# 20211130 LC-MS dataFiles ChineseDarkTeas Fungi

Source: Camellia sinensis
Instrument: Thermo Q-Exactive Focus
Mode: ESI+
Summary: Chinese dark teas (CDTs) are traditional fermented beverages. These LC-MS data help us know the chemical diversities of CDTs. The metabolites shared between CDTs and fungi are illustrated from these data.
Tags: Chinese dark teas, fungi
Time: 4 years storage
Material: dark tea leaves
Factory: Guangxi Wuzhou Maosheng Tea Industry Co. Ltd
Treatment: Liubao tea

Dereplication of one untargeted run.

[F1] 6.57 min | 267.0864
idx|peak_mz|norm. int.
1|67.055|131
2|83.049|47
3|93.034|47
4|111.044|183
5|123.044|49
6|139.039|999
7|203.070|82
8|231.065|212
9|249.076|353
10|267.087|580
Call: Likely formula C13H14O6 ([M+H]+, ion C13H15O6+).
Peak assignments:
  67.055 C5H7+
  83.049 C5H7O+
  93.034 C6H5O+
  111.044 C6H7O2+
  123.044 C7H7O2+
  139.039 C7H7O3+
  203.070 C12H11O3+
  231.065 C13H11O4+
  249.076 C13H13O5+
  267.087 C13H15O6+ precursor

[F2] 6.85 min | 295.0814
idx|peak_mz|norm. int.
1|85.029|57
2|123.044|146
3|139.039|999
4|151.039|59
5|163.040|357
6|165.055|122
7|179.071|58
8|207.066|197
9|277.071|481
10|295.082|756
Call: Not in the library, but it fragments like teadenol A (C=C1C=C(C(=O)O)OC2Cc3c(O)cc(O)cc3OC12) offset by +18.0106 = +H2O. That gives C14H15O7+. The link is tentative.
Peak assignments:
  123.044 C7H7O2+
  139.039 C7H7O3+
  151.039 C8H7O3+
  163.040 C9H7O3+
  165.055 C9H9O3+
  277.071 C14H13O6+
  295.082 C14H15O7+ precursor

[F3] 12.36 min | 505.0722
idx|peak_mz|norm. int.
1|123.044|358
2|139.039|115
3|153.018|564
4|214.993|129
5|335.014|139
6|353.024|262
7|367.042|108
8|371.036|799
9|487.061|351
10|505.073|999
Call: Formula only (level 4): C14H13FN8O12, [M+H]+.
Peak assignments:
  123.044 C7H7O2+
  139.039 C7H7O3+
  153.018 C7H5O4+
  487.061 C14H12FN8O11+
  505.073 C14H14FN8O12+ precursor

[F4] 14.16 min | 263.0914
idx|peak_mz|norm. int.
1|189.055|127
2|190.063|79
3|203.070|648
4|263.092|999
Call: Likely formula C14H14O5 ([M+H]+, ion C14H15O5+).
Peak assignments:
  189.055 C11H9O3+
  190.063 C11H10O3+•
  203.070 C12H11O3+
  263.092 C14H15O5+ precursor

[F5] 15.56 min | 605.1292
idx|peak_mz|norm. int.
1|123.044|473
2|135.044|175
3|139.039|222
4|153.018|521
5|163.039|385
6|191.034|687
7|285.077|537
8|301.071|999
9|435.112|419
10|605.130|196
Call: Likely formula C31H24O13 ([M+H]+, ion C31H25O13+). Class: Flavonoids.
Structure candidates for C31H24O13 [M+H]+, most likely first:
  O=C1CC(c2ccc(O)c(O)c2)c2c(cc(O)c3c2OC(c2ccc(O)c(O)c2)C(OC(=O)c2cc(O)c(O)c(O)c2)C3)O1 (in silico): 0.13
  O=C1CC(c2ccc(O)c(O)c2)c2c(O)cc3c(c2O1)CC(OC(=O)c1cc(O)c(O)c(O)c1)C(c1ccc(O)c(O)c1)O3 (in silico): 0.04
  not listed: 0.83
Peak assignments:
  123.044 C7H7O2+
  135.044 C8H7O2+
  139.039 C7H7O3+
  153.018 C7H5O4+
  163.039 C9H7O3+
  191.034 C10H7O4+
  285.077 C16H13O5+
  301.071 C16H13O6+
  605.130 C31H25O13+ precursor

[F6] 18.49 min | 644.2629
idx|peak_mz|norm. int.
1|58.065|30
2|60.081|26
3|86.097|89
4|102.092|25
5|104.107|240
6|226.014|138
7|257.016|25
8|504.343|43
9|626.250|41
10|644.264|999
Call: Best formula C32H37F3N5O4P as [M+H]+; not identified further.
Peak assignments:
  58.065 C3H8N+
  60.081 C3H10N+
  86.097 C5H12N+
  102.092 C5H12NO+
  104.107 C5H14NO+
  626.250 C32H36F3N5O3P+
  644.264 C32H38F3N5O4P+ precursor

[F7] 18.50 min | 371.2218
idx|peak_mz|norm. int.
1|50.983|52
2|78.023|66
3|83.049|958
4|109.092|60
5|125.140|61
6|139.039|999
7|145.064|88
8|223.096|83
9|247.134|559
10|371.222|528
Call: The ion is C23H31O4+.
Peak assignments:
  83.049 C5H7O+
  139.039 C7H7O3+
  223.096 C12H15O4+
  247.134 C15H19O3+
  371.222 C23H31O4+ precursor

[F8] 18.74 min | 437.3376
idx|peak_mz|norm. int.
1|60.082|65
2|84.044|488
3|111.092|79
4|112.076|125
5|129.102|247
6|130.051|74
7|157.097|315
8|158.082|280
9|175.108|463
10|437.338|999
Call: Likely formula C25H44N2O4 ([M+H]+, ion C25H45N2O4+).
Peak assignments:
  84.044 C4H6NO+
  111.092 C6H11N2+
  112.076 C6H10NO+
  129.102 C6H13N2O+
  130.051 C5H8NO3+
  157.097 C7H13N2O2+
  158.082 C7H12NO3+
  175.108 C7H15N2O3+
  437.338 C25H45N2O4+ precursor

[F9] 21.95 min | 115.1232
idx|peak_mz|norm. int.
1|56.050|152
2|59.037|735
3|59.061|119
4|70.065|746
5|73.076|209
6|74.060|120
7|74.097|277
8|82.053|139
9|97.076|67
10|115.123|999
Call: The ion is C6H15N2+.
Peak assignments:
  56.050 C3H6N+
  59.061 C2H7N2+
  70.065 C4H8N+
  73.076 C3H9N2+
  74.097 C4H12N+
  115.123 C6H15N2+ precursor
